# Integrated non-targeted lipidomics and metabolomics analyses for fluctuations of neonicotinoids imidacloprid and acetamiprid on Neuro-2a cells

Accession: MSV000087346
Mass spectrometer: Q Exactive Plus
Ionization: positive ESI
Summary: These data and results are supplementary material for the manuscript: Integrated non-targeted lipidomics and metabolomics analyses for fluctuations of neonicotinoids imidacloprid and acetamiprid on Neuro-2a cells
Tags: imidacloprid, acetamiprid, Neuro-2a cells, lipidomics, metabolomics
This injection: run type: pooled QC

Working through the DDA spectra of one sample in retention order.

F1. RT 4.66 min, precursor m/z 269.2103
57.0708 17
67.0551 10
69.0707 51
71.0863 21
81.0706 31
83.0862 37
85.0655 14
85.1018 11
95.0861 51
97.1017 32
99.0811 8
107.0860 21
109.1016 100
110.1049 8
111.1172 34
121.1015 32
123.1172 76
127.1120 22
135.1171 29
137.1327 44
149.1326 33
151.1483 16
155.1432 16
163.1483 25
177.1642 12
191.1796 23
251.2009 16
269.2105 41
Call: The ion is C16H29O3+. Estimated probability 0.99.
Peak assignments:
- 57.0708 = C4H9+
- 67.0551 = C5H7+
- 69.0707 = C5H9+
- 71.0863 = C5H11+
- 81.0706 = C6H9+
- 83.0862 = C6H11+
- 85.0655 = C5H9O+
- 85.1018 = C6H13+
- 95.0861 = C7H11+
- 97.1017 = C7H13+
- 99.0811 = C6H11O+
- 107.0860 = C8H11+
- 109.1016 = C8H13+
- 111.1172 = C8H15+
- 121.1015 = C9H13+
- 123.1172 = C9H15+
- 127.1120 = C8H15O+
- 135.1171 = C10H15+
- 137.1327 = C10H17+
- 149.1326 = C11H17+
- 151.1483 = C11H19+
- 155.1432 = C10H19O+
- 163.1483 = C12H19+
- 177.1642 = C13H21+ (loss of C3H8O3)
- 191.1796 = C14H23+ (loss of C2H6O3)
- 251.2009 = C16H27O2+ (loss of H2O)
- 269.2105 = C16H29O3+ precursor

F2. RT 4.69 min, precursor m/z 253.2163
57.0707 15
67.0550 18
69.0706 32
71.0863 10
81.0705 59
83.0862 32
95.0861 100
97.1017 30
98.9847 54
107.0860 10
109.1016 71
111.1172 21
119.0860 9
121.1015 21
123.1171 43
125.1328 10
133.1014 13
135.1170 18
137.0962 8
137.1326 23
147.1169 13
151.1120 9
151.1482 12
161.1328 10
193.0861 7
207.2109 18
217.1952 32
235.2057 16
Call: The ion is C16H29O2+. Estimated probability 1.00.
Peak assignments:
- 57.0707 = C4H9+
- 67.0550 = C5H7+
- 69.0706 = C5H9+
- 71.0863 = C5H11+
- 81.0705 = C6H9+
- 83.0862 = C6H11+
- 95.0861 = C7H11+
- 97.1017 = C7H13+
- 107.0860 = C8H11+
- 109.1016 = C8H13+
- 111.1172 = C8H15+
- 119.0860 = C9H11+
- 121.1015 = C9H13+
- 123.1171 = C9H15+
- 125.1328 = C9H17+
- 133.1014 = C10H13+
- 135.1170 = C10H15+
- 137.0962 = C9H13O+
- 137.1326 = C10H17+
- 151.1120 = C10H15O+
- 151.1482 = C11H19+
- 207.2109 = C15H27+ (loss of CH2O2)
- 217.1952 = C16H25+ (loss of 2 H2O)
- 235.2057 = C16H27O+ (loss of H2O)

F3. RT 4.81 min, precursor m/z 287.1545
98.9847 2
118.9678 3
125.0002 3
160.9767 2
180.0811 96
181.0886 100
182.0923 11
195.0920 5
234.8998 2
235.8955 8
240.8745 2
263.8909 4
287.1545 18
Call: Likely formula C20H18N2 ([M+H]+, ion C20H19N2+). Estimated probability 0.96.
Peak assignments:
- 180.0811 = C13H10N+
- 181.0886 = C13H11N+•
- 195.0920 = C13H11N2+ (loss of C7H8)
- 287.1545 = C20H19N2+ precursor

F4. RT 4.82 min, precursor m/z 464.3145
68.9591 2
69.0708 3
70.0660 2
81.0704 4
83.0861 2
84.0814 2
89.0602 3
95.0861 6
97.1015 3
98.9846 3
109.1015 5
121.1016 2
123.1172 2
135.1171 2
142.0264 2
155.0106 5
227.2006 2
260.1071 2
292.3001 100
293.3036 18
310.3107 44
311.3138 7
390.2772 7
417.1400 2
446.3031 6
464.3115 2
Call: Likely formula C23H46NO6P ([M+H]+, ion C23H47NO6P+). Likely class: Glycerophospholipids. Estimated probability 0.96.
Candidates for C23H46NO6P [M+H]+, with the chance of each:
- CCCCCC=CCC=CCCCCCCCCNCCOP(=O)(O)OCC(O)CO (in silico): 0.13
- other: 0.87
Peak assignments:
- 95.0861 = C7H11+
- 109.1015 = C8H13+
- 155.0106 = C3H8O5P+
- 292.3001 = C20H38N+
- 310.3107 = C20H40NO+
- 390.2772 = C20H41NO4P+ (loss of C3H6O2)
- 446.3031 = C23H45NO5P+ (loss of H2O)
- 464.3115 = C23H47NO6P+ precursor

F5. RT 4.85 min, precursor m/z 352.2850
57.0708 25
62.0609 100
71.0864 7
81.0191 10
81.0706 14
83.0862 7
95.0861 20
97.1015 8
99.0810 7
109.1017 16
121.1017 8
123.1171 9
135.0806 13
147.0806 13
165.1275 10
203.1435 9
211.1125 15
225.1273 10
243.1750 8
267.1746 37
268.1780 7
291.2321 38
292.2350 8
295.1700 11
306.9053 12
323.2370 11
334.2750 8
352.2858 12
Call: Likely formula C21H37NO3 ([M+H]+, ion C21H38NO3+). Estimated probability 0.98.
Candidates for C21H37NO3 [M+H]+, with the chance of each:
- CCCCCc1cc(C)c(CCCCCCCCC(=O)NCCO)o1 (in silico): 0.16
- other: 0.84
Peak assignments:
- 57.0708 = C4H9+
- 62.0609 = C2H8NO+
- 71.0864 = C5H11+
- 81.0706 = C6H9+
- 83.0862 = C6H11+
- 95.0861 = C7H11+
- 97.1015 = C7H13+
- 99.0810 = C6H11O+
- 109.1017 = C8H13+
- 121.1017 = C9H13+
- 123.1171 = C9H15+
- 135.0806 = C9H11O+
- 147.0806 = C10H11O+
- 165.1275 = C11H17O+
- 291.2321 = C19H31O2+ (loss of C2H7NO)
- 334.2750 = C21H36NO2+ (loss of H2O)
- 352.2858 = C21H38NO3+ precursor

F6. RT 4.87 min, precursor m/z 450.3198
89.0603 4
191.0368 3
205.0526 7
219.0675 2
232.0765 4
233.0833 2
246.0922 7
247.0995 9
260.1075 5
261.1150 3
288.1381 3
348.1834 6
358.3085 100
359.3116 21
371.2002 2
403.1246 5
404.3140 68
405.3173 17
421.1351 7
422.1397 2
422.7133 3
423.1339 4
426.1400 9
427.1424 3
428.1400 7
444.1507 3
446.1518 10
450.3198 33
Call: The ion is C24H45NNaO5+. Another ion of the same compound would help confirm this. Estimated probability 0.96.
Peak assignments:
- 358.3085 = C22H41NNaO+ (loss of C2H4O4)
- 404.3140 = C23H43NNaO3+ (loss of CH2O2)
- 450.3198 = C24H45NNaO5+ precursor

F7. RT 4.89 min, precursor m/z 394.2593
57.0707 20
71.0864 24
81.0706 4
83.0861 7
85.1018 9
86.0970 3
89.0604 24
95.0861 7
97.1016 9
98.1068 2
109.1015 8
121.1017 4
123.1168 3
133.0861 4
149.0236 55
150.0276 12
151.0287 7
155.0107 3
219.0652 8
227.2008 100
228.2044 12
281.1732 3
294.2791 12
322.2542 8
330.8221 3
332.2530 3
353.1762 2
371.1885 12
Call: Likely formula C22H32O5 ([M+NH4]+, ion C22H36NO5+). Estimated probability 0.92.
Peak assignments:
- 57.0707 = C4H9+
- 71.0864 = C5H11+
- 81.0706 = C6H9+
- 83.0861 = C6H11+
- 85.1018 = C6H13+
- 95.0861 = C7H11+
- 97.1016 = C7H13+
- 109.1015 = C8H13+
- 121.1017 = C9H13+
- 149.0236 = C8H5O3+
- 227.2008 = C14H27O2+
- 294.2791 = C19H36NO+ (loss of C3O4)

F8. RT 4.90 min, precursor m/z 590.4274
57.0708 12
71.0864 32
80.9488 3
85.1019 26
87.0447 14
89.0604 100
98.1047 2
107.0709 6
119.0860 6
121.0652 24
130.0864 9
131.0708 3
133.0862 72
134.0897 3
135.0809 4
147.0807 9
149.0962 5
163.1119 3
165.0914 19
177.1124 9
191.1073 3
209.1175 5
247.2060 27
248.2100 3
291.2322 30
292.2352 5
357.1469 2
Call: The ion is C31H60NO9+. Likely class: Phenol ethers. Estimated probability 1.00.
Peak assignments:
- 57.0708 = C4H9+
- 71.0864 = C5H11+
- 85.1019 = C6H13+
- 87.0447 = C4H7O2+
- 107.0709 = C4H11O3+
- 119.0860 = C9H11+
- 121.0652 = C8H9O+
- 147.0807 = C10H11O+
- 149.0962 = C10H13O+
- 165.0914 = C10H13O2+
- 209.1175 = C12H17O3+
- 247.2060 = C17H27O+
- 291.2322 = C19H31O2+
